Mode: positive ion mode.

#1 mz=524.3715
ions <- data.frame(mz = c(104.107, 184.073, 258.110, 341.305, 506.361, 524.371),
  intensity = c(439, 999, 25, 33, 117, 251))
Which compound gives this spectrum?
lysophosphatidylcholine; LPC 18:0; C26H54NO7P; [M+H]+. tR 9.4 min.

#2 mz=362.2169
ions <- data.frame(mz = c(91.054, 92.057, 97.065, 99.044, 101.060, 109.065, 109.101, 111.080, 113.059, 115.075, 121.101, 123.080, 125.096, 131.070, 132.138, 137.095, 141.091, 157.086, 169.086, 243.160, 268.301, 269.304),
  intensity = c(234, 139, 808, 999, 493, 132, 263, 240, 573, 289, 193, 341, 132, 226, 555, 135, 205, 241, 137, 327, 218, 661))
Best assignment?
Composition C17H32NO7+; not identified further. tR 9.0 min.

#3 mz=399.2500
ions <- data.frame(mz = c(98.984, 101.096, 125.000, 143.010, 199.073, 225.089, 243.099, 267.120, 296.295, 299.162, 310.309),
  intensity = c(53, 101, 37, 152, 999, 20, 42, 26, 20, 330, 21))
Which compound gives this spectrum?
Neutral formula C18H39O7P ([M+H]+); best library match Tri(butoxyethyl)phosphate, SMILES CCCCOCCOP(=O)(OCCOCCCC)OCCOCCCC. Isomers are not excluded. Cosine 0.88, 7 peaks. tR 10.0 min.

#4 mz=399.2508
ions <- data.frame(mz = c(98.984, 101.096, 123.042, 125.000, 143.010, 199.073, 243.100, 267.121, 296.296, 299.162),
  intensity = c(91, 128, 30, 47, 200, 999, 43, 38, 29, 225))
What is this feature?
Level 3: C18H39O7P | [M+H]+ | Tri(butoxyethyl)phosphate or isomer | CCCCOCCOP(=O)(OCCOCCCC)OCCOCCCC. Class: Organic acids and derivatives / Organic phosphoric acids and derivatives. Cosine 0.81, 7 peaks. tR 10.2 min.

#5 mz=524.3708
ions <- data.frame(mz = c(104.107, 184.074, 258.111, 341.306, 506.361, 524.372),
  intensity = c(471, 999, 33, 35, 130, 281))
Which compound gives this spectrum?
Level 3: LPC 18:0 | C26H54NO7P | [M+H]+. tR 9.0 min.

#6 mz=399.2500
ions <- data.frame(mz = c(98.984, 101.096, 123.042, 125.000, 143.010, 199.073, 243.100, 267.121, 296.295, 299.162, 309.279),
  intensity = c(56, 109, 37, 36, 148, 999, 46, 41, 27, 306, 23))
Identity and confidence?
C18H39O7P, [M+H]+: Tri(butoxyethyl)phosphate or an isomer (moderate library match). CCCCOCCOP(=O)(OCCOCCCC)OCCOCCCC. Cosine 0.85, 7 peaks. tR 9.4 min.

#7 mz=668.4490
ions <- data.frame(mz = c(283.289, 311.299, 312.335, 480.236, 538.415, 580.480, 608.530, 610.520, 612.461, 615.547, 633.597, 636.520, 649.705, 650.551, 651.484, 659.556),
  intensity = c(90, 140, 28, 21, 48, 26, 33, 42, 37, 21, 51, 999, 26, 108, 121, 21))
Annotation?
No annotation. tR 9.8 min.

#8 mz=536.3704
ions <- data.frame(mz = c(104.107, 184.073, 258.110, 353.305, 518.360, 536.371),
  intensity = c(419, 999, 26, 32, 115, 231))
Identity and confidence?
Lipid: LPC 19:1 (C27H54NO7P, [M+H]+). tR 8.5 min.

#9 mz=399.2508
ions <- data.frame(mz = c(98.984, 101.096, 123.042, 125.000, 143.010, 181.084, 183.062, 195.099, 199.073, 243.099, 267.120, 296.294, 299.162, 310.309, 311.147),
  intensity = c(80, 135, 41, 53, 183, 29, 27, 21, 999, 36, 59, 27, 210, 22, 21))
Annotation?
Formula C18H39O7P, ion [M+H]+. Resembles Tri(butoxyethyl)phosphate (CCCCOCCOP(=O)(OCCOCCCC)OCCOCCCC) but not peak for peak; possibly an isomer. Compound class: Organic acids and derivatives > Organic phosphoric acids and derivatives. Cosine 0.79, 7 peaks. tR 9.7 min.

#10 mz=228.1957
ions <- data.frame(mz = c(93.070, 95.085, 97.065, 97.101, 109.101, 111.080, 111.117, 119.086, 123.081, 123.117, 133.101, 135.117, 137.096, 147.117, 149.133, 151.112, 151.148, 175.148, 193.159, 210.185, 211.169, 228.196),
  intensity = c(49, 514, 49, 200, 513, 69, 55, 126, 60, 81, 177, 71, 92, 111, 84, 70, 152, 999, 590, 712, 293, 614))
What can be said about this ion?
Composition C13H26NO2+; not identified further. Likely class: Fatty Acyls. tR 9.8 min.

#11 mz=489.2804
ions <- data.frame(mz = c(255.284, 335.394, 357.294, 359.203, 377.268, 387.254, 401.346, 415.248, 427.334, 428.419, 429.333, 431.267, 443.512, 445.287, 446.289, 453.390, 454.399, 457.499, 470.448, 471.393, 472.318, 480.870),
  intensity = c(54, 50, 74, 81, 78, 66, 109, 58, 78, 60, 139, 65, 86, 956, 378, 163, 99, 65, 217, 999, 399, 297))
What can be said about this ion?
Unassigned. tR 10.2 min.

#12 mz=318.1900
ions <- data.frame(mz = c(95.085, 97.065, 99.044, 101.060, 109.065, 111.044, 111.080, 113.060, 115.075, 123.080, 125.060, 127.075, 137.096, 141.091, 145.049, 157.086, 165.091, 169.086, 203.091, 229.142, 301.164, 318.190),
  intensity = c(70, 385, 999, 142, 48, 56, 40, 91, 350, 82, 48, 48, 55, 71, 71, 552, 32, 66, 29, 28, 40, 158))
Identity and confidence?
Ion C15H28NO6+, likely [M+NH4]+ of C15H24O6; structure open. tR 9.4 min.

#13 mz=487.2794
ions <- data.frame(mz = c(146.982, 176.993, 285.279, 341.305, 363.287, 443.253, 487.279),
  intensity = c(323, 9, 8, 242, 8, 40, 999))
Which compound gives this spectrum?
Ion C23H45NaO7P+, likely [M+Na]+ of C23H45O7P; structure open. Likely class: Glycerophospholipids. tR 9.1 min.
Chance of each structure for C23H45O7P [M+Na]+: CCCCCCCCCCCCCCCCCC(=O)OCC(O)COP1(=O)OCCO1 (in silico), p=19%; something else, p=81%

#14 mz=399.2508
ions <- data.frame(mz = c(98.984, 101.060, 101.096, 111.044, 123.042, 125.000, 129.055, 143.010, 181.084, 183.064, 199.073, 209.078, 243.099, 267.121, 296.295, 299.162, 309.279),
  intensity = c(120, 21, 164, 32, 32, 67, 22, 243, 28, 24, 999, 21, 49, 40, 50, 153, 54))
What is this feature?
C18H39O7P, [M+H]+: Tri(butoxyethyl)phosphate or an isomer (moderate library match). CCCCOCCOP(=O)(OCCOCCCC)OCCOCCCC. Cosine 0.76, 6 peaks. tR 8.6 min.

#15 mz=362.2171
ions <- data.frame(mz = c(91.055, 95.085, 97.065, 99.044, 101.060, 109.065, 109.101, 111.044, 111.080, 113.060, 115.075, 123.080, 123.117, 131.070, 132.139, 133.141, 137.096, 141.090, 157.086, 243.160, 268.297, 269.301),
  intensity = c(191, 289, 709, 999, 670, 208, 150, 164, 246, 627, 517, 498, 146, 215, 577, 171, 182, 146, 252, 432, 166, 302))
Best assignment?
Composition C17H32NO7+; not identified further. tR 9.3 min.

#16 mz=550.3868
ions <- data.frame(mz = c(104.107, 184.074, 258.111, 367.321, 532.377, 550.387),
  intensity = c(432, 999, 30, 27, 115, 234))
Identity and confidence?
lysophosphatidylcholine; LPC 20:1; C28H56NO7P; [M+H]+. tR 9.4 min.

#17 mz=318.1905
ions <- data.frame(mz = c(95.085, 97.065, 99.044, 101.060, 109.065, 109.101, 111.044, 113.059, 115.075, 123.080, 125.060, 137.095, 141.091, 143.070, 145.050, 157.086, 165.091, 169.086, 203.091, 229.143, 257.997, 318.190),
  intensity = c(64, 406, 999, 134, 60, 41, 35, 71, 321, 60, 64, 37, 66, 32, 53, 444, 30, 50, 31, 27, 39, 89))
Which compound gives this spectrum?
Composition C15H28NO6+; not identified further. tR 10.3 min.

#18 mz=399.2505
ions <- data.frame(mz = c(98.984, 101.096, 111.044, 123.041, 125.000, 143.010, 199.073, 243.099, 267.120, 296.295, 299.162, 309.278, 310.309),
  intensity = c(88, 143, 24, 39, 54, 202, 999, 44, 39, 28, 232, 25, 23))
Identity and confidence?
Tentative: Tri(butoxyethyl)phosphate (C18H39O7P, [M+H]+), CCCCOCCOP(=O)(OCCOCCCC)OCCOCCCC, or a close isomer. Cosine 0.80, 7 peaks. tR 9.6 min.

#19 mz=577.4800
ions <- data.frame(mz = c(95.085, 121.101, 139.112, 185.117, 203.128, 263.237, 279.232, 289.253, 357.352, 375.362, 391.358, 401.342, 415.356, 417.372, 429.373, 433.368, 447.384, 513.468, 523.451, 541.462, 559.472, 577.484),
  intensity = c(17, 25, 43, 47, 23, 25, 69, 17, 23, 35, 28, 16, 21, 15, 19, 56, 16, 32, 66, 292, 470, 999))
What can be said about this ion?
Composition C36H65O5+; not identified further. tR 8.7 min.

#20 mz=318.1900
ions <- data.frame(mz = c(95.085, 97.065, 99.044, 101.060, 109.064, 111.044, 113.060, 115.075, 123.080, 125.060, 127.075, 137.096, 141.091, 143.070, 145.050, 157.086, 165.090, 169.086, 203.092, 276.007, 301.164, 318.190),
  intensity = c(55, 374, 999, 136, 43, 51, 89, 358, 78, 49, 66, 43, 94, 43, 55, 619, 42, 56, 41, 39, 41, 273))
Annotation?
Ion C15H28NO6+, likely [M+NH4]+ of C15H24O6; structure open. tR 9.0 min.

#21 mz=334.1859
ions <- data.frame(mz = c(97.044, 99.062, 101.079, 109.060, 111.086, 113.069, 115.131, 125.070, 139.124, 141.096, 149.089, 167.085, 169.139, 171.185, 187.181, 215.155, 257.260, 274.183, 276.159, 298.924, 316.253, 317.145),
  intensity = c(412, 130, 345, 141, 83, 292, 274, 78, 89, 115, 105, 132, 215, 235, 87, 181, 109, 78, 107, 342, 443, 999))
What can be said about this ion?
No confident match or formula. tR 10.3 min.

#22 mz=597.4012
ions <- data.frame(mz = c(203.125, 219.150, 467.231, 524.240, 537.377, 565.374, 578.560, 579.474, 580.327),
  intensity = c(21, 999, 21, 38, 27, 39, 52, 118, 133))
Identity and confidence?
Not annotated. tR 9.3 min.

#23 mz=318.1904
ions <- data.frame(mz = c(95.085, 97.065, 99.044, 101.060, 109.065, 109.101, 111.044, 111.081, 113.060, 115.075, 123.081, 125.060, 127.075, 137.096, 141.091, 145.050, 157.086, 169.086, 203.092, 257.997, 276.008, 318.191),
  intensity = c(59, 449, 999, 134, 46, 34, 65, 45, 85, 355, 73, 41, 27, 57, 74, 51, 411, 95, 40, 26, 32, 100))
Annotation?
Composition C15H28NO6+; not identified further. tR 10.1 min.

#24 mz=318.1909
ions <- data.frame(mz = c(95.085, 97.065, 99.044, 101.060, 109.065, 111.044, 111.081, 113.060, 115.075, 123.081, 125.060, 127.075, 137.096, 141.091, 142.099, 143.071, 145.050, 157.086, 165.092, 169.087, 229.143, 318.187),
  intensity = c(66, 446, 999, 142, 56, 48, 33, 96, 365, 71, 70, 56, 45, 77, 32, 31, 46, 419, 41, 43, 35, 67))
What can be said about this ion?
Composition C15H28NO6+; not identified further. tR 9.7 min.

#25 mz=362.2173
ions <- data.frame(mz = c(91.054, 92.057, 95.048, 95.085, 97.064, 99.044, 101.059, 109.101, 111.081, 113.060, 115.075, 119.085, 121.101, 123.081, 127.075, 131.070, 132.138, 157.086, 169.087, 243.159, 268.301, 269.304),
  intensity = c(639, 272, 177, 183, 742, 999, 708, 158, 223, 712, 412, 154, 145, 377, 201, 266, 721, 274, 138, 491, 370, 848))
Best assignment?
Composition C17H32NO7+; not identified further. tR 8.8 min.

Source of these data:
Sample origin: Homo sapiens
Acquired on: LTQ Velos ETD
Material: blood plasma
Method: LC-MS/MS lipidomics, positive mode
Data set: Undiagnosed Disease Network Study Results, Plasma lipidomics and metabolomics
